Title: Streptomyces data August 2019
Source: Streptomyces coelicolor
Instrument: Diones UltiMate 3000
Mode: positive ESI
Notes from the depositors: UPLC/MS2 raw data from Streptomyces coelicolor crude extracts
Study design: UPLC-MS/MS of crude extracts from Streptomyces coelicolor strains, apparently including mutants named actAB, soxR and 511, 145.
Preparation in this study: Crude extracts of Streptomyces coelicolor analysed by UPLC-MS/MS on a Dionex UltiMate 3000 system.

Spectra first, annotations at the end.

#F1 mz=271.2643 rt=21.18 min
m_z:271.2632; height:100; assignment:C17H35O2+ (precursor)
m_z:135.1170; height:6; assignment:C10H15+
m_z:131.1069; height:7; assignment:C7H15O2+
m_z:121.1017; height:6; assignment:C9H13+
m_z:117.0914; height:21; assignment:C6H13O2+
m_z:111.0808; height:6; assignment:C7H11O+
m_z:107.0863; height:6; assignment:C8H11+
m_z:103.0760; height:36; assignment:C5H11O2+
m_z:97.1019; height:11; assignment:C7H13+
m_z:95.0861; height:6; assignment:C7H11+
m_z:89.0604; height:6
m_z:85.1021; height:14; assignment:C6H13+
m_z:83.0863; height:16; assignment:C6H11+
m_z:81.0707; height:7; assignment:C6H9+
m_z:71.0864; height:29; assignment:C5H11+
m_z:69.0709; height:23; assignment:C5H9+
m_z:57.0710; height:48; assignment:C4H9+
m_z:55.0553; height:11; assignment:C4H7+
#F2 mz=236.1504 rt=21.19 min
m_z:173.1174; height:100; assignment:C9H17O3+ (CH5NO2 lost)
m_z:155.1071; height:25; assignment:C9H15O2+ (CH7NO3 lost)
m_z:129.9341; height:3
m_z:118.0173; height:3
m_z:109.1018; height:13; assignment:C8H13+
m_z:103.0473; height:3
#F3 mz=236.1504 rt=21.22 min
m_z:212.9451; height:5
m_z:173.1174; height:100; assignment:C9H17O3+ (CH5NO2 lost)
m_z:155.1070; height:28; assignment:C9H15O2+ (CH7NO3 lost)
m_z:109.1016; height:19; assignment:C8H13+
#F4 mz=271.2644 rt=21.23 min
m_z:271.2633; height:100; assignment:C17H35O2+ (precursor)
m_z:135.1168; height:6; assignment:C10H15+
m_z:131.1070; height:7; assignment:C7H15O2+
m_z:125.0967; height:6; assignment:C8H13O+
m_z:117.0914; height:20; assignment:C6H13O2+
m_z:109.1018; height:5; assignment:C8H13+
m_z:103.0759; height:39; assignment:C5H11O2+
m_z:97.1019; height:15; assignment:C7H13+
m_z:97.0653; height:5; assignment:C6H9O+
m_z:95.0861; height:7; assignment:C7H11+
m_z:89.0604; height:7
m_z:85.1020; height:17; assignment:C6H13+
m_z:83.0864; height:15; assignment:C6H11+
m_z:81.0707; height:8; assignment:C6H9+
m_z:71.0865; height:30; assignment:C5H11+
m_z:69.0708; height:22; assignment:C5H9+
m_z:57.0710; height:57; assignment:C4H9+
m_z:55.0553; height:12; assignment:C4H7+
#F5 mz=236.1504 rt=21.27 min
m_z:225.8429; height:5
m_z:173.1178; height:100; assignment:C9H17O3+ (CH5NO2 lost)
m_z:155.1074; height:25; assignment:C9H15O2+ (CH7NO3 lost)
m_z:109.1020; height:8; assignment:C8H13+
m_z:84.9609; height:7
m_z:73.8825; height:5
#F6 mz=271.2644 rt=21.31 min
m_z:271.2631; height:100; assignment:C17H35O2+ (precursor)
m_z:149.1326; height:6; assignment:C11H17+
m_z:125.0963; height:6; assignment:C8H13O+
m_z:121.1016; height:7; assignment:C9H13+
m_z:117.0915; height:22; assignment:C6H13O2+
m_z:107.0856; height:6; assignment:C8H11+
m_z:103.0760; height:35; assignment:C5H11O2+
m_z:97.1020; height:12; assignment:C7H13+
m_z:97.0655; height:6; assignment:C6H9O+
m_z:95.0861; height:6; assignment:C7H11+
m_z:85.1021; height:17; assignment:C6H13+
m_z:83.0864; height:19; assignment:C6H11+
m_z:81.0706; height:6; assignment:C6H9+
m_z:73.0655; height:7; assignment:C4H9O+
m_z:71.0865; height:28; assignment:C5H11+
m_z:69.0708; height:21; assignment:C5H9+
m_z:57.0710; height:50; assignment:C4H9+
m_z:55.0553; height:11; assignment:C4H7+
#F7 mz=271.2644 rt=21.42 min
m_z:271.2632; height:100; assignment:C17H35O2+ (precursor)
m_z:135.1170; height:6; assignment:C10H15+
m_z:131.1070; height:5; assignment:C7H15O2+
m_z:121.1014; height:8; assignment:C9H13+
m_z:117.0913; height:18; assignment:C6H13O2+
m_z:111.1172; height:5; assignment:C8H15+
m_z:103.0759; height:36; assignment:C5H11O2+
m_z:97.1019; height:13; assignment:C7H13+
m_z:97.0654; height:7; assignment:C6H9O+
m_z:95.0861; height:7; assignment:C7H11+
m_z:89.0602; height:5
m_z:85.1020; height:16; assignment:C6H13+
m_z:83.0864; height:19; assignment:C6H11+
m_z:81.0707; height:8; assignment:C6H9+
m_z:71.0864; height:27; assignment:C5H11+
m_z:69.0708; height:20; assignment:C5H9+
m_z:57.0709; height:50; assignment:C4H9+
m_z:55.0553; height:10; assignment:C4H7+
#F8 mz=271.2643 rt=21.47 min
m_z:271.2632; height:100; assignment:C17H35O2+ (precursor)
m_z:131.1067; height:9; assignment:C7H15O2+
m_z:125.0965; height:5; assignment:C8H13O+
m_z:121.1017; height:5; assignment:C9H13+
m_z:117.0913; height:20; assignment:C6H13O2+
m_z:111.0810; height:6; assignment:C7H11O+
m_z:107.0861; height:5; assignment:C8H11+
m_z:103.0759; height:35; assignment:C5H11O2+
m_z:97.1019; height:13; assignment:C7H13+
m_z:97.0655; height:7; assignment:C6H9O+
m_z:95.0861; height:9; assignment:C7H11+
m_z:85.1019; height:11; assignment:C6H13+
m_z:83.0864; height:16; assignment:C6H11+
m_z:81.0708; height:7; assignment:C6H9+
m_z:71.0864; height:31; assignment:C5H11+
m_z:69.0709; height:20; assignment:C5H9+
m_z:57.0709; height:48; assignment:C4H9+
m_z:55.0553; height:10; assignment:C4H7+
#F9 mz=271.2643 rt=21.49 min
m_z:271.2631; height:100; assignment:C17H35O2+ (precursor)
m_z:135.1170; height:6; assignment:C10H15+
m_z:131.1070; height:7; assignment:C7H15O2+
m_z:121.1017; height:7; assignment:C9H13+
m_z:117.0915; height:19; assignment:C6H13O2+
m_z:111.0812; height:5; assignment:C7H11O+
m_z:103.0760; height:33; assignment:C5H11O2+
m_z:97.1020; height:13; assignment:C7H13+
m_z:97.0656; height:5; assignment:C6H9O+
m_z:95.0861; height:9; assignment:C7H11+
m_z:89.0605; height:5
m_z:85.1019; height:17; assignment:C6H13+
m_z:83.0864; height:18; assignment:C6H11+
m_z:81.0707; height:7; assignment:C6H9+
m_z:71.0865; height:27; assignment:C5H11+
m_z:69.0708; height:20; assignment:C5H9+
m_z:57.0710; height:48; assignment:C4H9+
m_z:55.0553; height:10; assignment:C4H7+
#F10 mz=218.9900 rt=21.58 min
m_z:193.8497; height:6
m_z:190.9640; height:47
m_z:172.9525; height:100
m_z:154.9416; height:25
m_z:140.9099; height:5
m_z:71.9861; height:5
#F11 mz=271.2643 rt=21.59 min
m_z:271.2632; height:100; assignment:C17H35O2+ (precursor)
m_z:135.1173; height:7; assignment:C10H15+
m_z:131.1072; height:6; assignment:C7H15O2+
m_z:121.1018; height:6; assignment:C9H13+
m_z:117.0915; height:21; assignment:C6H13O2+
m_z:109.1016; height:6; assignment:C8H13+
m_z:103.0760; height:40; assignment:C5H11O2+
m_z:97.1018; height:14; assignment:C7H13+
m_z:95.0864; height:9; assignment:C7H11+
m_z:89.0605; height:6
m_z:85.1020; height:12; assignment:C6H13+
m_z:83.0863; height:20; assignment:C6H11+
m_z:81.0708; height:6; assignment:C6H9+
m_z:73.0658; height:7; assignment:C4H9O+
m_z:71.0865; height:30; assignment:C5H11+
m_z:69.0708; height:21; assignment:C5H9+
m_z:57.0710; height:48; assignment:C4H9+
m_z:55.0553; height:9; assignment:C4H7+
#F12 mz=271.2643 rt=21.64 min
m_z:271.2632; height:100; assignment:C17H35O2+ (precursor)
m_z:135.1171; height:5; assignment:C10H15+
m_z:131.1069; height:7; assignment:C7H15O2+
m_z:125.0963; height:6; assignment:C8H13O+
m_z:117.0914; height:19; assignment:C6H13O2+
m_z:109.1016; height:6; assignment:C8H13+
m_z:103.0760; height:38; assignment:C5H11O2+
m_z:97.1017; height:13; assignment:C7H13+
m_z:97.0655; height:7; assignment:C6H9O+
m_z:95.0860; height:9; assignment:C7H11+
m_z:89.0603; height:6
m_z:85.1019; height:16; assignment:C6H13+
m_z:83.0863; height:18; assignment:C6H11+
m_z:81.0708; height:7; assignment:C6H9+
m_z:71.0865; height:32; assignment:C5H11+
m_z:69.0708; height:16; assignment:C5H9+
m_z:57.0710; height:50; assignment:C4H9+
m_z:55.0554; height:9; assignment:C4H7+

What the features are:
F1 (271.2643): Likely formula C17H34O2 ([M+H]+, ion C17H35O2+). Likely class: Fatty Acyls.
Ranked candidates for C17H34O2 [M+H]+: Methyl hexadecanoate, CCCCCCCCCCCCCCCC(=O)OC 0.38 | not listed 0.62
F2 (236.1504): Likely formula C10H18O5 ([M+NH4]+, ion C10H22NO5+).
Ranked candidates for C10H18O5 [M+NH4]+: 2-Hydroxydecanedioic acid, O=C(O)CCCCCCCC(O)C(=O)O 0.12 | not listed 0.88
F3 (236.1504): Likely formula C10H18O5 ([M+NH4]+, ion C10H22NO5+).
Ranked candidates for C10H18O5 [M+NH4]+: 2-Hydroxydecanedioic acid, O=C(O)CCCCCCCC(O)C(=O)O 0.12 | not listed 0.88
F4 (271.2644): Likely formula C17H34O2 ([M+H]+, ion C17H35O2+). Likely class: Fatty Acyls.
Ranked candidates for C17H34O2 [M+H]+: Methyl hexadecanoate, CCCCCCCCCCCCCCCC(=O)OC 0.38 | not listed 0.62
F5 (236.1504): Likely formula C10H18O5 ([M+NH4]+, ion C10H22NO5+).
Ranked candidates for C10H18O5 [M+NH4]+: 2-Hydroxydecanedioic acid, O=C(O)CCCCCCCC(O)C(=O)O 0.12 | not listed 0.88
F6 (271.2644): Likely formula C17H34O2 ([M+H]+, ion C17H35O2+). Likely class: Fatty Acyls.
Ranked candidates for C17H34O2 [M+H]+: Methyl hexadecanoate, CCCCCCCCCCCCCCCC(=O)OC 0.38 | not listed 0.62
F7 (271.2644): Likely formula C17H34O2 ([M+H]+, ion C17H35O2+). Likely class: Fatty Acyls.
Ranked candidates for C17H34O2 [M+H]+: Methyl hexadecanoate, CCCCCCCCCCCCCCCC(=O)OC 0.38 | not listed 0.62
F8 (271.2643): Likely formula C17H34O2 ([M+H]+, ion C17H35O2+). Likely class: Fatty Acyls.
Ranked candidates for C17H34O2 [M+H]+: Methyl hexadecanoate, CCCCCCCCCCCCCCCC(=O)OC 0.38 | not listed 0.62
F9 (271.2643): Likely formula C17H34O2 ([M+H]+, ion C17H35O2+). Likely class: Fatty Acyls.
Ranked candidates for C17H34O2 [M+H]+: Methyl hexadecanoate, CCCCCCCCCCCCCCCC(=O)OC 0.38 | not listed 0.62
F10 (218.9900): No annotation.
F11 (271.2643): Likely formula C17H34O2 ([M+H]+, ion C17H35O2+). Likely class: Fatty Acyls.
Ranked candidates for C17H34O2 [M+H]+: Methyl hexadecanoate, CCCCCCCCCCCCCCCC(=O)OC 0.38 | not listed 0.62
F12 (271.2643): Likely formula C17H34O2 ([M+H]+, ion C17H35O2+). Likely class: Fatty Acyls.
Ranked candidates for C17H34O2 [M+H]+: Methyl hexadecanoate, CCCCCCCCCCCCCCCC(=O)OC 0.38 | not listed 0.62
